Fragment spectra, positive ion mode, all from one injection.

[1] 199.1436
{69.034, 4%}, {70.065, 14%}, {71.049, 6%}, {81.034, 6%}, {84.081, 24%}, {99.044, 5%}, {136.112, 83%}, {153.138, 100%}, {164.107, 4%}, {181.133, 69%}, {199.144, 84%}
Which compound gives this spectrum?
The ion is C10H19N2O2+. Class: Carboxylic acids and derivatives. Estimated probability 1.00. RT = 1.4 min.
Peaks:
  m/z 69.034 C4H5O+
  m/z 70.065 C4H8N+
  m/z 71.049 C4H7O+
  m/z 81.034 C5H5O+
  m/z 84.081 C5H10N+
  m/z 99.044 C5H7O2+
  m/z 136.112 C9H14N+ (loss of CH5NO2)
  m/z 153.138 C9H17N2+ (loss of CH2O2)
  m/z 164.107 C10H14NO+ (loss of H2O + NH3)
  m/z 181.133 C10H17N2O+ (loss of H2O)
  m/z 199.144 precursor

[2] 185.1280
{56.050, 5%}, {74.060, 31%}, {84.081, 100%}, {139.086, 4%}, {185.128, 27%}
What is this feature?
The ion is C9H17N2O2+. Class: Carboxylic acids and derivatives. Estimated probability 1.00. RT = 1.4 min.
Peaks:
  m/z 56.050 C3H6N+
  m/z 74.060 C3H8NO+
  m/z 84.081 C5H10N+
  m/z 139.086 C7H11N2O+ (loss of C2H6O)
  m/z 185.128 precursor

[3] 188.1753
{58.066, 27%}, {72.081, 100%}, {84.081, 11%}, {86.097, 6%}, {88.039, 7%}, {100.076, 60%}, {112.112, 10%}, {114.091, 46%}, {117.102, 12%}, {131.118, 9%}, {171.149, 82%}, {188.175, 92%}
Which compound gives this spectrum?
C9H21N3O, seen as [M+H]+; assigned to N8-Acetylspermidine, CC(=O)NCCCCNCCCN. Estimated probability 0.95. RT = 1.4 min.
Structure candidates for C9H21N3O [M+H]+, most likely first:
  N8-Acetylspermidine, CC(=O)NCCCCNCCCN: 0.95
  other: 0.05
Peaks:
  m/z 58.066 C3H8N+
  m/z 72.081 C4H10N+
  m/z 84.081 C5H10N+
  m/z 86.097 C5H12N+
  m/z 100.076 C5H10NO+ (loss of C4H12N2)
  m/z 112.112 C7H14N+ (loss of C2H8N2O)
  m/z 114.091 C6H12NO+ (loss of C3H10N2)
  m/z 117.102 C5H13N2O+ (loss of C4H9N)
  m/z 131.118 C6H15N2O+ (loss of C3H7N)
  m/z 171.149 C9H19N2O+ (loss of NH3)
  m/z 188.175 precursor

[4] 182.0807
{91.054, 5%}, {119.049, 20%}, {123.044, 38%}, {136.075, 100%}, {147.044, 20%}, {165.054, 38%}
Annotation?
C9H11NO3, seen as [M+H]+. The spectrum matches Tyrosine, OC(=O)C(N)Cc1ccc(O)cc1 (MSI level 2). Belongs to Carboxylic acids and derivatives. RT = 1.4 min.
Peaks:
  m/z 91.054 C7H7+ (loss of C2H5NO3)
  m/z 119.049 C8H7O+ (loss of CH5NO2)
  m/z 123.044 C7H7O2+ (loss of C2H5NO)
  m/z 136.075 C8H10NO+ (loss of CH2O2)
  m/z 147.044 C9H7O2+ (loss of H2O + NH3)
  m/z 165.054 C9H9O3+ (loss of NH3)

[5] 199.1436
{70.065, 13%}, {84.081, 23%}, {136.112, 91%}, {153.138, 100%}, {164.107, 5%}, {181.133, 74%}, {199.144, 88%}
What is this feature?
The ion is C10H19N2O2+. Class: Carboxylic acids and derivatives. Estimated probability 1.00. RT = 1.4 min.
Peaks:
  m/z 70.065 C4H8N+
  m/z 84.081 C5H10N+
  m/z 136.112 C9H14N+ (loss of CH5NO2)
  m/z 153.138 C9H17N2+ (loss of CH2O2)
  m/z 164.107 C10H14NO+ (loss of H2O + NH3)
  m/z 181.133 C10H17N2O+ (loss of H2O)
  m/z 199.144 precursor

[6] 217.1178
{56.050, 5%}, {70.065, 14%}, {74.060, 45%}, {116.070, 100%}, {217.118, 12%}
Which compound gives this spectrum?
Tentative: H-thr-pro-oh (C9H16N2O4, [M+H]+), CC(O)C(N)C(=O)N1CCCC1C(=O)O, or a close isomer. RT = 1.4 min.
Peaks:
  m/z 56.050 C3H6N+
  m/z 70.065 C4H8N+
  m/z 74.060 C3H8NO+
  m/z 116.070 C5H10NO2+
  m/z 217.118 precursor

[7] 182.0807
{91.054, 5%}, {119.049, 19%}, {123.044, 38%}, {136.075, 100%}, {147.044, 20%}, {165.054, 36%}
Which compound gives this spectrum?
Putatively Tyrosine (C9H11NO3, [M+H]+): NC(Cc1ccc(O)cc1)C(=O)O Stereochemistry is not determined. Compound class: Organic acids and derivatives / Carboxylic acids and derivatives. RT = 1.4 min.
Peaks:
  m/z 91.054 C7H7+ (loss of C2H5NO3)
  m/z 119.049 C8H7O+ (loss of CH5NO2)
  m/z 123.044 C7H7O2+ (loss of C2H5NO)
  m/z 136.075 C8H10NO+ (loss of CH2O2)
  m/z 147.044 C9H7O2+ (loss of H2O + NH3)
  m/z 165.054 C9H9O3+ (loss of NH3)

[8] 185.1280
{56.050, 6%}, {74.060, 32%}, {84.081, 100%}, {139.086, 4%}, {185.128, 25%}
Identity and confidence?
The ion is C9H17N2O2+. Class: Carboxylic acids and derivatives. Estimated probability 1.00. RT = 1.4 min.
Peaks:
  m/z 56.050 C3H6N+
  m/z 74.060 C3H8NO+
  m/z 84.081 C5H10N+
  m/z 139.086 C7H11N2O+ (loss of C2H6O)
  m/z 185.128 precursor

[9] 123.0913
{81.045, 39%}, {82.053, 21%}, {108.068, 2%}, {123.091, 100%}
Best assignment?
Likely formula C7H10N2 ([M+H]+, ion C7H11N2+). Estimated probability 0.94. RT = 1.4 min.
Peaks:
  m/z 81.045 C4H5N2+ (loss of C3H6)
  m/z 123.091 precursor

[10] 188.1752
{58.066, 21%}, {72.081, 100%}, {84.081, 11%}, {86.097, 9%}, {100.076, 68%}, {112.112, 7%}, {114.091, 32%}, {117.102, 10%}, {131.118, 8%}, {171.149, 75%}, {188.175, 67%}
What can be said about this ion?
C9H21N3O, seen as [M+H]+; assigned to N8-Acetylspermidine, CC(=O)NCCCCNCCCN. Class: Carboximidic acids and derivatives. Estimated probability 0.94. RT = 1.4 min.
Structure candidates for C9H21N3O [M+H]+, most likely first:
  N8-Acetylspermidine, CC(=O)NCCCCNCCCN: 0.94
  other: 0.06
Peaks:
  m/z 58.066 C3H8N+
  m/z 72.081 C4H10N+
  m/z 84.081 C5H10N+
  m/z 86.097 C5H12N+
  m/z 100.076 C5H10NO+ (loss of C4H12N2)
  m/z 112.112 C7H14N+ (loss of C2H8N2O)
  m/z 114.091 C6H12NO+ (loss of C3H10N2)
  m/z 117.102 C5H13N2O+ (loss of C4H9N)
  m/z 131.118 C6H15N2O+ (loss of C3H7N)
  m/z 171.149 C9H19N2O+ (loss of NH3)
  m/z 188.175 precursor

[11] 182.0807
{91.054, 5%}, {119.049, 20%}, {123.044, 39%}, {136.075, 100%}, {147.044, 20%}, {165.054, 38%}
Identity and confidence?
Neutral formula C9H11NO3 ([M+H]+); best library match Tyrosine, SMILES NC(Cc1ccc(O)cc1)C(=O)O. Belongs to Carboxylic acids and derivatives. RT = 1.5 min.
Peaks:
  m/z 91.054 C7H7+ (loss of C2H5NO3)
  m/z 119.049 C8H7O+ (loss of CH5NO2)
  m/z 123.044 C7H7O2+ (loss of C2H5NO)
  m/z 136.075 C8H10NO+ (loss of CH2O2)
  m/z 147.044 C9H7O2+ (loss of H2O + NH3)
  m/z 165.054 C9H9O3+ (loss of NH3)

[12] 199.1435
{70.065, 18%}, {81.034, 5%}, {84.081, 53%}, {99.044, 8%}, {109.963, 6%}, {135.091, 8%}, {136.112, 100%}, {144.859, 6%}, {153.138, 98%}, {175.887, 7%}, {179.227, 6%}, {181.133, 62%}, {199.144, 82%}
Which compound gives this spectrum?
The ion is C10H19N2O2+. Class: Carboxylic acids and derivatives. Estimated probability 1.00. RT = 1.5 min.
Peaks:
  m/z 70.065 C4H8N+
  m/z 81.034 C5H5O+
  m/z 84.081 C5H10N+
  m/z 99.044 C5H7O2+
  m/z 135.091 C8H11N2+ (loss of C2H8O2)
  m/z 136.112 C9H14N+ (loss of CH5NO2)
  m/z 153.138 C9H17N2+ (loss of CH2O2)
  m/z 181.133 C10H17N2O+ (loss of H2O)
  m/z 199.144 precursor

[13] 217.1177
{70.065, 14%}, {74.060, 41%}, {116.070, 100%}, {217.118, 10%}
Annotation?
Tentative: H-thr-pro-oh (C9H16N2O4, [M+H]+), CC(O)C(N)C(=O)N1CCCC1C(=O)O, or a close isomer. Belongs to Organic acids and derivatives > Carboxylic acids and derivatives. RT = 1.5 min.
Peaks:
  m/z 70.065 C4H8N+
  m/z 74.060 C3H8NO+
  m/z 116.070 C5H10NO2+
  m/z 217.118 precursor

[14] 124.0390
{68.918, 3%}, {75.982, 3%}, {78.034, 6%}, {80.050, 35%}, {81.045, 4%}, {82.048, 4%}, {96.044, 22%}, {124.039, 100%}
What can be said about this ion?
The ion is C6H6NO2+. Class: Pyridines and derivatives. Estimated probability 1.00. RT = 1.5 min.
Peaks:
  m/z 78.034 C5H4N+ (loss of CH2O2)
  m/z 80.050 C5H6N+ (loss of CO2)
  m/z 96.044 C5H6NO+ (loss of CO)
  m/z 124.039 precursor

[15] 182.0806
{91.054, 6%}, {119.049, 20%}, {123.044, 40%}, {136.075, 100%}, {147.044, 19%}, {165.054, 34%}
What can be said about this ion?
Putatively Tyrosine (C9H11NO3, [M+H]+): NC(Cc1ccc(O)cc1)C(=O)O Isomers are not excluded. (Carboxylic acids and derivatives). RT = 1.5 min.
Peaks:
  m/z 91.054 C7H7+ (loss of C2H5NO3)
  m/z 119.049 C8H7O+ (loss of CH5NO2)
  m/z 123.044 C7H7O2+ (loss of C2H5NO)
  m/z 136.075 C8H10NO+ (loss of CH2O2)
  m/z 147.044 C9H7O2+ (loss of H2O + NH3)
  m/z 165.054 C9H9O3+ (loss of NH3)

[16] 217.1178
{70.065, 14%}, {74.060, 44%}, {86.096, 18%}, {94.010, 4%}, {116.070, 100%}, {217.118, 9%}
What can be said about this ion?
Level 3: C9H16N2O4 | [M+H]+ | H-thr-pro-oh or isomer | CC(O)C(N)C(=O)N1CCCC1C(=O)O. RT = 1.5 min.
Peaks:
  m/z 70.065 C4H8N+
  m/z 74.060 C3H8NO+
  m/z 86.096 C5H12N+
  m/z 116.070 C5H10NO2+
  m/z 217.118 precursor

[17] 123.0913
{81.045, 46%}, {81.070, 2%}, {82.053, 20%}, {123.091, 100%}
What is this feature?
Likely formula C7H10N2 ([M+H]+, ion C7H11N2+). Estimated probability 0.94. RT = 1.5 min.
Peaks:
  m/z 81.045 C4H5N2+ (loss of C3H6)
  m/z 81.070 C6H9+ (loss of CH2N2)
  m/z 123.091 precursor

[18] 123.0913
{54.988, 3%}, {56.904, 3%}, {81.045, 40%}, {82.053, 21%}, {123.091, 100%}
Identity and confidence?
Likely formula C7H10N2 ([M+H]+, ion C7H11N2+). Estimated probability 0.93. RT = 1.5 min.
Peaks:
  m/z 81.045 C4H5N2+ (loss of C3H6)
  m/z 123.091 precursor

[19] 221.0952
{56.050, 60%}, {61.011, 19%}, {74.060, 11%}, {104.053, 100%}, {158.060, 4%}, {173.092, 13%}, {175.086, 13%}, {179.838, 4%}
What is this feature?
Likely formula C8H16N2O3S ([M+H]+, ion C8H17N2O3S+). Class: Carboxylic acids and derivatives. Estimated probability 0.97. RT = 1.6 min.
Structure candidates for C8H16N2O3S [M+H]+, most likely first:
  H-Met-Ala-OH, CSCCC(N)C(=O)NC(C)C(=O)O: 0.43
  Alanyl-methionine, CSCCC(NC(=O)C(C)N)C(=O)O: 0.21
  other: 0.36
Peaks:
  m/z 56.050 C3H6N+
  m/z 61.011 C2H5S+
  m/z 74.060 C3H8NO+
  m/z 104.053 C4H10NS+
  m/z 173.092 C7H13N2O3+ (loss of CH4S)

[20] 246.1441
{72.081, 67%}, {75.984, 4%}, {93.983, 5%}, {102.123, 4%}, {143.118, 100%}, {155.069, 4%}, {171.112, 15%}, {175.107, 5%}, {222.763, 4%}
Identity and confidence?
Likely formula C10H19N3O4 ([M+H]+, ion C10H20N3O4+). Estimated probability 0.98. RT = 1.6 min.
Structure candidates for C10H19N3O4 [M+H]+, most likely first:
  Ala-Val-Gly, CC(N)C(=O)NC(C(=O)NCC(=O)O)C(C)C: 0.43
  other: 0.57
Peaks:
  m/z 72.081 C4H10N+
  m/z 143.118 C7H15N2O+
  m/z 155.069 C8H11O3+ (loss of C2H9N3O)
  m/z 171.112 C8H15N2O2+ (loss of C2H5NO2)
  m/z 175.107 C7H15N2O3+ (loss of C3H5NO)

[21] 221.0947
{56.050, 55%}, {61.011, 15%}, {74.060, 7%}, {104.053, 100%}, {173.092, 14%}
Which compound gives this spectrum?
Likely formula C8H16N2O3S ([M+H]+, ion C8H17N2O3S+). Class: Carboxylic acids and derivatives. Estimated probability 0.98. RT = 1.6 min.
Structure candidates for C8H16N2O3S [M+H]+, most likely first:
  H-Met-Ala-OH, CSCCC(N)C(=O)NC(C)C(=O)O: 0.43
  Alanyl-methionine, CSCCC(NC(=O)C(C)N)C(=O)O: 0.21
  other: 0.36
Peaks:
  m/z 56.050 C3H6N+
  m/z 61.011 C2H5S+
  m/z 74.060 C3H8NO+
  m/z 104.053 C4H10NS+
  m/z 173.092 C7H13N2O3+ (loss of CH4S)

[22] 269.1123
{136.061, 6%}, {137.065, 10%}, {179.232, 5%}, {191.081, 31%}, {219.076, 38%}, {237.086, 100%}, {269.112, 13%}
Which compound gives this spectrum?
Likely formula C12H16N2O5 ([M+H]+, ion C12H17N2O5+). Estimated probability 0.94. RT = 1.6 min.
Peaks:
  m/z 191.081 C10H11N2O2+ (loss of C2H6O3)
  m/z 219.076 C11H11N2O3+ (loss of CH6O2)
  m/z 237.086 C11H13N2O4+ (loss of CH4O)
  m/z 269.112 precursor

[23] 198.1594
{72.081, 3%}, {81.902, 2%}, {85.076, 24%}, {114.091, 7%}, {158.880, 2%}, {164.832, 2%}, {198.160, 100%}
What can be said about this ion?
The ion is C10H20N3O+. Estimated probability 0.99. RT = 1.6 min.
Peaks:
  m/z 72.081 C4H10N+
  m/z 85.076 C4H9N2+
  m/z 114.091 C6H12NO+ (loss of C4H8N2)
  m/z 198.160 precursor

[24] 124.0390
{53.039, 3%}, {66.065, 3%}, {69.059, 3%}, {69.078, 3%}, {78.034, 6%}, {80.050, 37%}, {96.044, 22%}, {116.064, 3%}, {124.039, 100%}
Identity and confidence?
The ion is C6H6NO2+. Class: Pyridines and derivatives. Estimated probability 1.00. RT = 1.6 min.
Peaks:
  m/z 53.039 C4H5+ (loss of C2HNO2)
  m/z 78.034 C5H4N+ (loss of CH2O2)
  m/z 80.050 C5H6N+ (loss of CO2)
  m/z 96.044 C5H6NO+ (loss of CO)
  m/z 124.039 precursor

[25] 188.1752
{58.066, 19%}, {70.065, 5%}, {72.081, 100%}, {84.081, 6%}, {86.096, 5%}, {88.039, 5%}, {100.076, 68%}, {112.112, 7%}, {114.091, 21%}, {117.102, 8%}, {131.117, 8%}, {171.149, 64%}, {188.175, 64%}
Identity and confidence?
C9H21N3O, seen as [M+H]+; assigned to N8-Acetylspermidine, CC(=O)NCCCCNCCCN. Class: Carboximidic acids and derivatives. Estimated probability 0.93. RT = 1.6 min.
Structure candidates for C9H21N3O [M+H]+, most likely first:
  N8-Acetylspermidine, CC(=O)NCCCCNCCCN: 0.93
  other: 0.07
Peaks:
  m/z 58.066 C3H8N+
  m/z 70.065 C4H8N+
  m/z 72.081 C4H10N+
  m/z 84.081 C5H10N+
  m/z 86.096 C5H12N+
  m/z 100.076 C5H10NO+ (loss of C4H12N2)
  m/z 112.112 C7H14N+ (loss of C2H8N2O)
  m/z 114.091 C6H12NO+ (loss of C3H10N2)
  m/z 117.102 C5H13N2O+ (loss of C4H9N)
  m/z 131.117 C6H15N2O+ (loss of C3H7N)
  m/z 171.149 C9H19N2O+ (loss of NH3)
  m/z 188.175 precursor

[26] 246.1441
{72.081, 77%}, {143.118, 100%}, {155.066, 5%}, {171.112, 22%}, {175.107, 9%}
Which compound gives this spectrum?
Likely formula C10H19N3O4 ([M+H]+, ion C10H20N3O4+). Estimated probability 0.98. RT = 1.6 min.
Structure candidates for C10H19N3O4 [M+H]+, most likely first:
  Ala-Val-Gly, CC(N)C(=O)NC(C(=O)NCC(=O)O)C(C)C: 0.43
  other: 0.57
Peaks:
  m/z 72.081 C4H10N+
  m/z 143.118 C7H15N2O+
  m/z 171.112 C8H15N2O2+ (loss of C2H5NO2)
  m/z 175.107 C7H15N2O3+ (loss of C3H5NO)

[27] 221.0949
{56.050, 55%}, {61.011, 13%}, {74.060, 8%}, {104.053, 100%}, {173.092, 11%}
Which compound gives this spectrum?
Likely formula C8H16N2O3S ([M+H]+, ion C8H17N2O3S+). Class: Carboxylic acids and derivatives. Estimated probability 0.99. RT = 1.6 min.
Structure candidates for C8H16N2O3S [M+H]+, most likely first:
  H-Met-Ala-OH, CSCCC(N)C(=O)NC(C)C(=O)O: 0.43
  Alanyl-methionine, CSCCC(NC(=O)C(C)N)C(=O)O: 0.21
  other: 0.36
Peaks:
  m/z 56.050 C3H6N+
  m/z 61.011 C2H5S+
  m/z 74.060 C3H8NO+
  m/z 104.053 C4H10NS+
  m/z 173.092 C7H13N2O3+ (loss of CH4S)

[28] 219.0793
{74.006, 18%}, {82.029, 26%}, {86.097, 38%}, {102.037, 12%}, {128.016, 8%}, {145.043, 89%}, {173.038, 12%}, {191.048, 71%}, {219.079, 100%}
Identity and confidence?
The ion is C8H15N2O3S+. Estimated probability 0.91. RT = 1.7 min.
Peaks:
  m/z 74.006 C2H4NS+
  m/z 82.029 C4H4NO+
  m/z 86.097 C5H12N+
  m/z 102.037 C4H8NS+
  m/z 128.016 C5H6NOS+ (loss of C3H9NO2)
  m/z 145.043 C5H9N2OS+ (loss of C3H6O2)
  m/z 173.038 C6H9N2O2S+ (loss of C2H6O)
  m/z 191.048 C6H11N2O3S+ (loss of C2H4)
  m/z 219.079 precursor

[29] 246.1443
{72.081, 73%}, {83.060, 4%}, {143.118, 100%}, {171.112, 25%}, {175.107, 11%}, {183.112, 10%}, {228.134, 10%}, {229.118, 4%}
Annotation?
Likely formula C10H19N3O4 ([M+H]+, ion C10H20N3O4+). Estimated probability 0.97. RT = 1.7 min.
Structure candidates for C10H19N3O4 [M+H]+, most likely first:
  Ala-Val-Gly, CC(N)C(=O)NC(C(=O)NCC(=O)O)C(C)C: 0.43
  other: 0.57
Peaks:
  m/z 72.081 C4H10N+
  m/z 83.060 C4H7N2+
  m/z 143.118 C7H15N2O+
  m/z 171.112 C8H15N2O2+ (loss of C2H5NO2)
  m/z 175.107 C7H15N2O3+ (loss of C3H5NO)
  m/z 183.112 C9H15N2O2+ (loss of CH5NO2)
  m/z 228.134 C10H18N3O3+ (loss of H2O)
  m/z 229.118 C10H17N2O4+ (loss of NH3)

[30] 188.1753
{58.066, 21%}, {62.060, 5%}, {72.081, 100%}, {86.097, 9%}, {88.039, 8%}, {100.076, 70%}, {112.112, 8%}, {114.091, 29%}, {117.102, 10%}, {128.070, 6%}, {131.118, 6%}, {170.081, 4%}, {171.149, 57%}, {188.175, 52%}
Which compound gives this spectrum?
C9H21N3O, seen as [M+H]+; assigned to N8-Acetylspermidine, CC(=O)NCCCCNCCCN. Class: Carboximidic acids and derivatives. Estimated probability 0.92. RT = 1.7 min.
Structure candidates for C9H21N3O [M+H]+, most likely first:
  N8-Acetylspermidine, CC(=O)NCCCCNCCCN: 0.92
  other: 0.08
Peaks:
  m/z 58.066 C3H8N+
  m/z 62.060 C2H8NO+
  m/z 72.081 C4H10N+
  m/z 86.097 C5H12N+
  m/z 100.076 C5H10NO+ (loss of C4H12N2)
  m/z 112.112 C7H14N+ (loss of C2H8N2O)
  m/z 114.091 C6H12NO+ (loss of C3H10N2)
  m/z 117.102 C5H13N2O+ (loss of C4H9N)
  m/z 131.118 C6H15N2O+ (loss of C3H7N)
  m/z 171.149 C9H19N2O+ (loss of NH3)
  m/z 188.175 precursor

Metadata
Run type: pooled QC
Method: positive ionization, MS/MS, C18 HPLC-HRMS
Dataset: Comparative metabolomics with Metaboseek reveals functions of peroxisomal alpha-oxidation in C. elegans
